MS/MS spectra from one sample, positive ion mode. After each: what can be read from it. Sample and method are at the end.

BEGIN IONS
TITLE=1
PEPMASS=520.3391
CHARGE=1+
86.097 4 C5H12N+
104.107 21 C5H14NO+
124.999 7 C2H6O4P+
184.073 100 C5H15NO4P+
185.076 6
258.110 3
337.273 3
502.327 4
520.338 18 C26H51NO7P+ precursor
END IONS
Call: LPC 18:2, C26H50NO7P, [M+H]+; lysophosphatidylcholine by its class-specific fragments. The chain is known only by its carbons and double bonds. Retention time: 6.1 min.

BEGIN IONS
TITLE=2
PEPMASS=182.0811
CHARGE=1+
91.055 100 C7H7+ benzyl/tropylium
92.058 9
95.050 40 C6H7O+ (*c1ccc(O)cc1)
103.054 4 C8H7+ loss of CH5NO3
107.050 21 C7H7O+ hydroxybenzyl
109.065 5 C7H9O+ (*Cc1ccc(O)cc1)
118.064 12 C8H8N+ loss of CH2O2 + H2O
119.049 68 C8H7O+ loss of CH5NO2
120.053 7
123.044 49 C7H7O2+ loss of C2H5NO
124.047 4
136.075 74 C8H10NO+ tyrosine immonium
137.079 7
147.045 4 C9H7O2+ loss of H2O + NH3
END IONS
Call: Tyrosine, C9H11NO3, [M+H]+, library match (level 2). SMILES NC(Cc1ccc(O)cc1)C(=O)O. Retention time: 0.3 min.

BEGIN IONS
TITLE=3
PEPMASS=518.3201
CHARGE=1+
86.097 5 C5H12N+
104.107 39 C5H14NO+
146.981 13 C2H5NaO4P+
184.072 8
313.273 23 C19H37O3+
314.278 5
459.247 100 C21H41NaO7P+ loss of C3H9N
460.251 25
461.256 3
478.327 9
479.331 4
485.777 3
515.310 4
518.321 12
END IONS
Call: C24H50NO7P, [M+Na]+: LPC 16:0 or an isomer (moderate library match). Branching and the place of the chain on the backbone are not determined. (lysophosphatidylcholine). Retention time: 6.2 min.

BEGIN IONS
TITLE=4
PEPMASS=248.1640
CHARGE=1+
70.065 3 C4H8N+
97.087 3
103.054 6 C8H7+
117.069 5 C9H9+
131.086 22 C10H11+
145.101 3 C11H13+
174.128 65 C12H16N+ (*C1(c2ccccc2)CCN(C)CC1)
175.131 5
176.142 7
184.112 4 C13H14N+ loss of C2H8O2
202.122 3
220.133 100 C13H18NO2+ loss of C2H4
221.135 13
248.164 63 C15H22NO2+ precursor
END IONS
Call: Putatively Meperidine (C15H21NO2, [M+H]+): CCOC(=O)C1(c2ccccc2)CCN(C)CC1. Compound class: Organoheterocyclic compounds / Piperidines. Retention time: 3.4 min.

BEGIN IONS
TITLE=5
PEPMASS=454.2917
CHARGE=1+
155.011 2
239.236 4
282.279 18 C18H36NO+
283.282 3
313.273 100 C19H37O3+
314.276 22
315.277 3
END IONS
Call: Level 3: LPE 16:0 | C21H44NO7P | [M+H]+. Retention time: 6.1 min.

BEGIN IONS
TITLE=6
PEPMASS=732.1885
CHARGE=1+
73.029 10 C3H5O2+
80.055 12
87.045 12 C4H7O2+
89.060 54 C4H9O2+
102.068 29
124.081 40
133.086 100
144.076 16
146.094 23
155.099 13
166.090 13
177.112 45
188.102 8
221.138 13
END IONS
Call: C31H29F3N7O11+ fits the precursor and fragments; [M+H]+ of C31H28F3N7O11. Structure not assigned. Retention time: 4.7 min.

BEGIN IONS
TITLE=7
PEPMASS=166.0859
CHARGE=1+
79.055 4 C6H7+ (*c1ccccc1)
91.054 6 C7H7+ benzyl/tropylium
93.070 6 C7H9+ (*Cc1ccccc1)
103.054 69 C8H7+ loss of CH5NO2
104.057 7
105.046 2
107.050 2 C7H7O+ loss of C2H5NO
118.066 2 C8H8N+ loss of CH4O2
119.073 3
120.081 100 C8H10N+ phenylalanine immonium
121.083 11
END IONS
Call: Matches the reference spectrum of Phenylalanine. Formula C9H11NO2, ion [M+H]+, structure NC(Cc1ccccc1)C(=O)O. No standard was run, so an isomer is possible. Retention time: 0.5 min.

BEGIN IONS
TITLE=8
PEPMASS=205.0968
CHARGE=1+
115.054 18 C9H7+ loss of C2H6N2O2
117.059 13
118.065 79 C8H8N+ (*c1c[nH]c2ccccc12)
119.069 6
130.065 19 C9H8N+ indolylmethyl (quinolinium)
132.081 28 C9H10N+ (*Cc1c[nH]c2ccccc12)
142.066 29 C10H8N+ loss of CH5NO2
143.072 52 C10H9N+•
144.080 42
146.059 100 C9H8NO+ loss of C2H5NO
147.063 9
159.090 14
170.059 22 C11H8NO+ loss of H2O + NH3
188.071 12 C11H10NO2+ loss of NH3
END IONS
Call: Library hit: Tryptophan; C11H12N2O2; [M+H]+; NC(Cc1c[nH]c2ccccc12)C(=O)O. (Indoles and derivatives). Retention time: 0.8 min.

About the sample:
Organism or sample type: Homo sapiens
Instrument: impact
Clinical group: inflammatory bowel disease
Material: intestinal biopsy
